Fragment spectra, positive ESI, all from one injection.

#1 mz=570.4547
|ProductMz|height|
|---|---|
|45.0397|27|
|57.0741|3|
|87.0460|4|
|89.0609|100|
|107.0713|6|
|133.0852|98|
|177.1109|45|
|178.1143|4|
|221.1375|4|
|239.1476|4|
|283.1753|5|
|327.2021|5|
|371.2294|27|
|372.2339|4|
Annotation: C29H64NO9+; most likely C29H60O9 as [M+NH4]+. No structure assigned. Likely class: Organooxygen compounds. Elutes at 9.4 min.
Chance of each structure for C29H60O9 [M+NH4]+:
  CCCCCCCCCCCC(C)OCCOCCOCCOCCOCCOCCOCCOCCO, p=0.26
  CCCCCCCCCCCCCOCCOCCOCCOCCOCCOCCOCCOCCO, p=0.14
  CCCCCCCCCCC(CC)OCCOCCOCCOCCOCCOCCOCCOCCO (in silico), p=0.04
  CCCCCCC(CCCCCC)OCCOCCOCCOCCOCCOCCOCCOCCO (in silico), p=0.03
  not listed, p=0.53
Peaks:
  89.0609 C4H9O2+
  107.0713 C4H11O3+
  133.0852 C6H13O3+
  177.1109 C8H17O4+
  221.1375 C10H21O5+
  239.1476 C10H23O6+
  283.1753 C12H27O7+
  327.2021 C14H31O8+
  371.2294 C16H35O9+

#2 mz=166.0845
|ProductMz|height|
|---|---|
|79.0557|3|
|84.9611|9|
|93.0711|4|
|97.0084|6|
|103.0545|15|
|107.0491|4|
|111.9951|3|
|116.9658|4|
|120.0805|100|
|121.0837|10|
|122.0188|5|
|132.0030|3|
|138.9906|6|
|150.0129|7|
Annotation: The ion is C9H12NO2+. Elutes at 1.2 min.
Chance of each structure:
  Cinnamic acid, O=C(O)C=Cc1ccccc1 as [M+NH4]+, p=0.26
  Phenylalanine, NC(Cc1ccccc1)C(=O)O as [M+H]+, p=0.10
  not listed, p=0.64
Peaks:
  103.0545 C8H7+ (CH5NO2 lost)
  107.0491 C7H7O+ (C2H5NO lost)
  120.0805 C8H10N+ (CH2O2 lost)

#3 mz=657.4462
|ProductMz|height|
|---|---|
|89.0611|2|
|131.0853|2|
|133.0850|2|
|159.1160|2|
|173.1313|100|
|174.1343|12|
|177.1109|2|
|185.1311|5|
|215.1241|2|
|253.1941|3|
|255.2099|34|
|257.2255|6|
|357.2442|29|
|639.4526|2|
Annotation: C43H61O5+; most likely C43H60O5 as [M+H]+. No structure assigned. Likely class: Prenol lipids. Elutes at 11.4 min.
Chance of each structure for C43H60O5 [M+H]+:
  CC(C)c1ccc2c(c1)CCC1C(C)(OC(=O)CC(O)COC(=O)C3(C)CCCC4(C)c5ccc(C(C)C)cc5CCC34)CCCC21C, p=0.08
  CC(C)c1ccc2c(c1)CCC1C(C)(C(=O)OCC(O)COC(=O)C3(C)CCCC4(C)c5ccc(C(C)C)cc5CCC34)CCCC21C (in silico), p=0.07
  CC(C)c1ccc2c(c1)CCC1C(C)(C(=O)OCC(CO)OC(=O)C3(C)CCCC4(C)c5ccc(C(C)C)cc5CCC34)CCCC21C (in silico), p=0.05
  not listed, p=0.80
Peaks:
  173.1313 C13H17+
  185.1311 C14H17+
  255.2099 C19H27+
  257.2255 C19H29+
  357.2442 C23H33O3+

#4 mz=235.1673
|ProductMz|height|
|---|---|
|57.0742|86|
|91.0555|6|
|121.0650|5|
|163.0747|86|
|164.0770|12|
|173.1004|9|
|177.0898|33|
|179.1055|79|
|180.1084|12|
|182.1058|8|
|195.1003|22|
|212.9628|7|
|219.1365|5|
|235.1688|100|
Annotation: C15H23O2+; most likely C15H22O2 as [M+H]+. No structure assigned. Elutes at 8.8 min.
Chance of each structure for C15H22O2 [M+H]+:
  3,5-Ditert-butyl-4-hydroxybenzaldehyde, CC(C)(C)c1cc(C=O)cc(C(C)(C)C)c1O, p=0.14
  3,5-Di-tert-butylsalicylaldehyde, CC(C)(C)c1cc(C=O)c(O)c(C(C)(C)C)c1, p=0.11
  3,5-Di-tert-butylbenzoic acid, CC(C)(C)c1cc(C(=O)O)cc(C(C)(C)C)c1, p=0.08
  not listed, p=0.67
Peaks:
  91.0555 C7H7+
  121.0650 C8H9O+
  163.0747 C10H11O2+ (C5H12 lost)
  177.0898 C11H13O2+ (C4H10 lost)
  179.1055 C11H15O2+ (C4H8 lost)
  219.1365 C14H19O2+ (CH4 lost)
  235.1688 C15H23O2+ precursor

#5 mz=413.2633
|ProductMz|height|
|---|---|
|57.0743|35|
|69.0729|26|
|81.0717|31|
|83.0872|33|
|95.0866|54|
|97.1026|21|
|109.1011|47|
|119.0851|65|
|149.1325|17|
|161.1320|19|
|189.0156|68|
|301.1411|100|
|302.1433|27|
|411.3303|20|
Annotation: The ion is C24H38NaO4+. Elutes at 10.8 min.
Peaks:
  95.0866 C7H11+
  109.1011 C8H13+
  119.0851 C9H11+
  149.1325 C11H17+
  161.1320 C12H17+
  189.0156 C8H6NaO4+
  301.1411 C16H22NaO4+

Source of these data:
Organism: Taonia atomaria
Mass spectrometer: LCMS-qTOF
Preparation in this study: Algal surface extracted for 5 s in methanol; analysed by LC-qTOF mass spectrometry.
Material: algal surface extract
Extract: methanol, 5 s surface dip
Data set: Taonia atomaria EMPREINTES project
Repository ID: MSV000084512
